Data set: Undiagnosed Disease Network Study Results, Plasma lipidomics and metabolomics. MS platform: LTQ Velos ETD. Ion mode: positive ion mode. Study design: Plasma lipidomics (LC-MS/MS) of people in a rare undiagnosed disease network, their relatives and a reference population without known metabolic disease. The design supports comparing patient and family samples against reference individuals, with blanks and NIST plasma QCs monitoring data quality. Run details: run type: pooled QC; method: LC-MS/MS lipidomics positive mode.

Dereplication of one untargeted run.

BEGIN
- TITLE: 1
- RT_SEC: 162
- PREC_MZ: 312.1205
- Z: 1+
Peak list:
124.1122 [7.9] (C8H14N+) | 146.0942 [4.4] (C8H13NNa+) | 168.1021 [27.6] (C9H14NO2+) | 190.0841 [100.0] (C9H13NNaO2+) | 312.1208 [78.3] (precursor)
END
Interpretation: Best structure, with high confidence: Benzoylecgonine, CN1C2CCC1C(C(=O)O)C(OC(=O)c1ccccc1)C2 (C16H19NO4, [M+Na]+). Class: Benzene and substituted derivatives. Confidence 0.93.
Ranked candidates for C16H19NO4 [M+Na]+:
Benzoylecgonine, CN1C2CCC1C(C(=O)O)C(OC(=O)c1ccccc1)C2 (0.93)
something else (0.07)

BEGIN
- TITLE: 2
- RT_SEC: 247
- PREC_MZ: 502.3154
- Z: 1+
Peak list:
119.0854 [100.0] (C9H11+) | 129.0545 [3.8] | 135.0803 [25.3] (C9H11O+) | 281.1384 [3.9]
END
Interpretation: Level 4: C29H44NO6+.

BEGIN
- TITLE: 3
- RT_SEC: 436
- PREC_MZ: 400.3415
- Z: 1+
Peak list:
85.0471 [9.5] | 239.2213 [12.4] | 341.2697 [100.0] (C20H37O4+ (loss of C3H9N))
END
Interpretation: Ion formula C23H46NO4+; adduct and structure open. Confidence 1.00.

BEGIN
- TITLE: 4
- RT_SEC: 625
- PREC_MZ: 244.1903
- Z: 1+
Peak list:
93.0695 [3.5] | 95.0853 [9.1] (C7H11+) | 97.0645 [4.0] | 97.1009 [25.6] (C7H13+) | 107.0853 [9.5] (C8H11+) | 109.1010 [3.8]
111.0803 [6.1] (C7H11O+) | 111.1167 [5.8] (C8H15+) | 121.1011 [16.9] (C9H13+) | 123.1167 [3.8] | 125.0959 [5.4] (C8H13O+) | 163.1481 [100.0] (C12H19+ (loss of CH7NO3))
181.1587 [94.8] (C12H21O+ (loss of CH5NO2)) | 198.1852 [14.3] (C12H24NO+ (loss of CH2O2)) | 227.1641 [31.9] (C13H23O3+ (loss of NH3)) | 244.1908 [8.0] (precursor)
END
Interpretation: Ion formula C13H26NO3+; adduct and structure open. Confidence 1.00.

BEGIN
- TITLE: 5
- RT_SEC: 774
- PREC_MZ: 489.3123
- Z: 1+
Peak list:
128.9534 [4.5] | 321.1248 [18.5] (C17H22O4P+) | 377.1872 [100.0] (C21H30O4P+) | 433.2495 [25.5] (C25H38O4P+ (loss of C4H8))
END
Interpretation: C29H46O4P+; most likely C29H45O4P as [M+H]+. No structure assigned. Confidence 0.92.
Ranked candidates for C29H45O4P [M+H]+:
bis(2,4-ditert-butylphenyl) methyl phosphate, COP(=O)(Oc1ccc(C(C)(C)C)cc1C(C)(C)C)Oc1ccc(C(C)(C)C)cc1C(C)(C)C (0.37)
something else (0.63)

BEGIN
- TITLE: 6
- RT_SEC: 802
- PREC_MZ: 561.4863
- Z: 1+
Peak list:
95.0852 [4.7] (C7H11+) | 109.1009 [3.4] (C8H13+) | 128.9530 [4.3] | 279.2322 [5.5] (C18H31O2+) | 293.2473 [8.0] (C19H33O2+) | 307.2630 [7.5] (C20H35O2+)
321.2787 [6.6] (C21H37O2+) | 391.3567 [4.8] (C26H47O2+) | 405.3722 [6.8] (C27H49O2+) | 419.3883 [8.2] (C28H51O2+) | 431.3861 [4.5] (C29H51O2+) | 433.4048 [3.6] (C29H53O2+)
435.3466 [3.8] (C27H47O4+) | 449.3613 [7.4] (C28H49O4+) | 463.3776 [4.6] (C29H51O4+ (loss of C7H14)) | 525.4659 [3.9] (C36H61O2+ (loss of 2 H2O)) | 543.4756 [15.6] (C36H63O3+ (loss of H2O)) | 561.4866 [100.0] (precursor)
END
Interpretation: Ion formula C36H65O4+; adduct and structure open. Class: Fatty Acyls. Confidence 1.00.

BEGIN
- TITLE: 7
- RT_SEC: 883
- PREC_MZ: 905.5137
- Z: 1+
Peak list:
265.0082 [4.6] (C6H11NaO8P+) | 283.0186 [100.0] (C6H13NaO9P+) | 623.5026 [16.3] | 645.4839 [21.1] | 663.4947 [3.0]
END
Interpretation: [M+Na]+ of PI 38:6, C47H79O13P. Confidence 0.98.

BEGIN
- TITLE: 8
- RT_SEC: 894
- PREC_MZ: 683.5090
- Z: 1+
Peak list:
146.9818 [13.7] (C2H5NaO4P+) | 500.4431 [100.0] (C31H59NNaO2+) | 559.4888 [4.6] | 624.4357 [45.3] (C33H64NNaO6P+ (loss of C3H9N)) | 683.5082 [3.7] (precursor)
END
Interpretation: C36H73N2NaO6P+; most likely C36H73N2O6P as [M+Na]+. No structure assigned. Class: Sphingolipids. Confidence 0.97.

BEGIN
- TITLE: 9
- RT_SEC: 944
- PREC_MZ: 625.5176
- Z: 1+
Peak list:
91.0539 [21.1] (C7H7+) | 93.0695 [19.6] (C7H9+) | 95.0852 [40.2] (C7H11+) | 97.1007 [13.0] (C7H13+) | 105.0697 [18.5] (C8H9+) | 107.0854 [12.5] (C8H11+)
109.1010 [22.5] (C8H13+) | 119.0854 [27.1] (C9H11+) | 121.1010 [28.5] (C9H13+) | 123.1167 [10.1] (C9H15+) | 131.0855 [11.9] (C10H11+) | 133.1012 [20.4] (C10H13+)
135.1167 [22.0] (C10H15+) | 149.1324 [13.3] (C11H17+) | 203.1794 [21.1] (C15H23+) | 265.2526 [14.1] (C18H33O+) | 339.2891 [100.0] (C21H39O3+) | 625.5184 [37.0] (precursor)
END
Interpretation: Ion formula C41H69O4+; adduct and structure open. Class: Glycerolipids. Confidence 0.98.

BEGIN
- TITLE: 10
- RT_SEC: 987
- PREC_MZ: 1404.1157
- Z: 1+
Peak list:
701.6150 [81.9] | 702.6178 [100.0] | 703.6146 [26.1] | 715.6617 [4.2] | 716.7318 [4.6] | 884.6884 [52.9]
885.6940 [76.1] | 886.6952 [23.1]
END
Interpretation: Unassigned.

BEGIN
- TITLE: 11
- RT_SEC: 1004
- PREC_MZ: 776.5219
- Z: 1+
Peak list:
124.9997 [3.5] | 146.9818 [28.7] (C2H5NaO4P+) | 184.0733 [100.0] | 185.0770 [18.9] | 186.0778 [6.2] | 285.2425 [5.1] (C17H33O3+)
571.4722 [9.6] (C37H63O4+) | 593.4541 [57.0] | 717.4463 [6.6] (C39H67NaO8P+ (loss of C3H9N))
END
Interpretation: Ion formula C42H76NNaO8P+; adduct and structure open. Class: Glycerophospholipids. Confidence 0.93.

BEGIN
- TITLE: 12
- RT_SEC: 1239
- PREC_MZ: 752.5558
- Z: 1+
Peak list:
91.0541 [10.2] (C7H7+) | 93.0695 [9.2] (C7H9+) | 95.0852 [24.5] (C7H11+) | 97.1009 [66.7] (C7H13+) | 109.1009 [19.7] (C8H13+) | 111.1168 [38.6] (C8H15+)
119.0858 [11.8] (C9H11+) | 121.1010 [18.0] (C9H13+) | 125.1328 [9.3] (C9H17+) | 135.1169 [9.4] (C10H15+) | 184.0730 [16.0] (C5H15NO4P+) | 203.1796 [15.4] (C15H23+)
330.2790 [20.8] (C22H36NO+) | 356.2938 [14.0] (C24H38NO+) | 361.2734 [11.3] (C23H37O3+) | 362.2767 [22.4] | 363.2802 [15.4] | 611.5392 [100.0] (C41H71O3+)
END
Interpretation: Ion formula C43H79NO7P+; adduct and structure open. Class: Glycerophospholipids. Confidence 0.99.

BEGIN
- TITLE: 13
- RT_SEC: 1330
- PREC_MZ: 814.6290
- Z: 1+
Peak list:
184.0735 [100.0] (C5H15NO4P+) | 185.0583 [13.4] | 186.0751 [5.9] | 754.6021 [14.4] | 755.6592 [3.3] | 795.6943 [9.0]
796.8242 [3.6]
END
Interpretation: phosphatidylcholine; PC 38:2; C46H88NO8P; [M+H]+.

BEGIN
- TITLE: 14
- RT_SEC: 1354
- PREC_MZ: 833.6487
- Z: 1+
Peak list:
146.9818 [9.0] (C2H5NaO4P+) | 184.0732 [24.1] | 185.0771 [4.4] | 650.5848 [100.0] | 774.5765 [31.6] (C44H82NNaO6P+ (loss of C3H9N)) | 833.6529 [3.9] (precursor)
END
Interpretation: C47H91N2NaO6P+; most likely C47H91N2O6P as [M+Na]+. No structure assigned. Class: Sphingolipids. Confidence 0.97.

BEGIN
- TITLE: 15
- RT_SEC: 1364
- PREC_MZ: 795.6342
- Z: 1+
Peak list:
146.9819 [12.3] (C2H5NaO4P+) | 612.5687 [100.0] | 736.5623 [43.9] (C41H80NNaO6P+ (loss of C3H9N)) | 795.6356 [3.5] (precursor)
END
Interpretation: C44H89N2NaO6P+; most likely C44H89N2O6P as [M+Na]+. No structure assigned. Class: Sphingolipids. Confidence 0.94.

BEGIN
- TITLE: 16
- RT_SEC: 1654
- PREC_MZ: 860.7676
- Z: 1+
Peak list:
537.4658 [4.0] | 561.4948 [65.1] | 563.4895 [100.0] (C35H65NO4+•) | 565.5503 [14.2] | 573.4957 [16.9] | 575.5018 [54.4] (C37H67O4+)
577.4949 [16.0] | 587.5125 [78.5] | 589.5049 [19.7] (C37H67NO4+•) | 591.6039 [4.2] | 601.5203 [62.1] (C39H69O4+) | 603.5287 [38.4]
825.7473 [14.0] | 843.7460 [85.4] (C54H99O6+ (loss of NH3))
END
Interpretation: Ion formula C54H102NO6+; adduct and structure open. Class: Glycerolipids. Confidence 0.97.

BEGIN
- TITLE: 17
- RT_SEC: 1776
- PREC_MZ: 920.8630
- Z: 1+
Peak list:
95.0852 [27.2] (C7H11+) | 97.1009 [15.4] (C7H13+) | 109.1010 [22.8] (C8H13+) | 121.1010 [10.0] (C9H13+) | 123.1166 [16.7] (C9H15+) | 135.1169 [9.7] (C10H15+)
265.2526 [18.1] (C18H33O+) | 549.4863 [11.4] (C35H65O4+) | 577.5188 [57.0] (C37H69O4+) | 591.5335 [16.0] (C38H71O4+) | 605.5497 [30.9] (C39H73O4+) | 607.5670 [11.7] (C39H75O4+)
619.5654 [60.1] (C40H75O4+) | 621.5804 [100.0] (C40H77O4+) | 633.5807 [21.0] (C41H77O4+) | 647.5963 [77.3] (C42H79O4+) | 649.6126 [17.2] (C42H81O4+) | 661.6124 [10.9] (C43H81O4+)
END
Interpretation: Level 3: TG 55:1 | C58H110O6 | [M+NH4]+.

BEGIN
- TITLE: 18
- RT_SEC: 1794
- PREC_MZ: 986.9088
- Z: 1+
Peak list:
95.0853 [15.5] (C7H11+) | 97.1011 [8.3] (C7H13+) | 109.1009 [13.3] (C8H13+) | 111.1168 [6.2] (C8H15+) | 121.1011 [7.4] (C9H13+) | 123.1166 [6.4] (C9H15+)
135.1169 [9.4] (C10H15+) | 149.1326 [6.1] (C11H17+) | 247.2425 [6.2] (C18H31+) | 265.2530 [14.9] (C18H33O+) | 349.3461 [13.9] (C24H45O+) | 575.5035 [8.0] (C37H67O4+)
577.5208 [9.3] (C37H69O4+) | 603.5338 [63.3] (C39H71O4+) | 685.6083 [13.5] | 687.6283 [100.0] (C45H83O4+) | 689.6422 [15.7] (C45H85O4+) | 713.6423 [14.9] (C47H85O4+)
END
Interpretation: Level 3: TG 60:3 | C63H116O6 | [M+NH4]+.

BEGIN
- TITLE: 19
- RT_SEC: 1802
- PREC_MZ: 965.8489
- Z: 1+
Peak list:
95.0853 [0.9] (C7H11+) | 109.1011 [0.8] (C8H13+) | 265.2528 [1.2] (C18H33O+) | 575.5022 [1.8] | 597.4857 [2.2] (C37H66NaO4+) | 603.5351 [6.8] (C39H71O4+)
625.5164 [8.7] (C39H70NaO4+) | 659.5958 [1.1] | 661.6130 [10.5] (C43H81O4+) | 662.6166 [1.1] | 663.6290 [2.2] (C43H83O4+) | 681.5796 [1.2] (C43H78NaO4+)
683.5948 [11.3] | 684.5953 [1.0] | 685.6105 [1.7] | 687.6296 [2.1] (C45H83O4+) | 709.6099 [2.3] (C45H82NaO4+) | 965.8510 [100.0] (precursor)
END
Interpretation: Tentative composition C61H114NaO6+.

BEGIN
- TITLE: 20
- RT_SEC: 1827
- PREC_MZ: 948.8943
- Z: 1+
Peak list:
95.0853 [27.5] (C7H11+) | 97.1010 [14.8] (C7H13+) | 109.1011 [18.4] (C8H13+) | 121.1011 [8.1] (C9H13+) | 123.1168 [13.5] (C9H15+) | 137.1323 [8.1] (C10H17+)
239.2373 [9.0] (C16H31O+) | 265.2526 [17.1] (C18H33O+) | 549.4882 [13.8] (C35H65O4+) | 563.5032 [9.0] (C36H67O4+) | 577.5189 [71.1] (C37H69O4+) | 591.5328 [8.0] (C38H71O4+)
605.5494 [14.9] (C39H73O4+) | 647.5958 [21.5] (C42H79O4+) | 649.6127 [100.0] (C42H81O4+) | 661.6129 [10.0] (C43H81O4+) | 675.6279 [82.9] (C44H83O4+) | 677.6442 [18.4] (C44H85O4+)
END
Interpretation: [M+NH4]+ of TG 57:1, C60H114O6 (rule-based lipid annotation). Only the total of carbons and double bonds is known.

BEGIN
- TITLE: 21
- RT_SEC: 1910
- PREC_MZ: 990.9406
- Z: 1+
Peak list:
577.5164 [55.3] (C37H69O4+) | 605.5506 [77.1] (C39H73O4+) | 633.6919 [10.3] (C44H89O+) | 661.6390 [10.6] | 689.6707 [68.0] | 691.6965 [100.0] (C46H91O3+)
717.7259 [52.1] | 973.8983 [10.1]
END
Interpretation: Tentative composition C63H124NO6+.
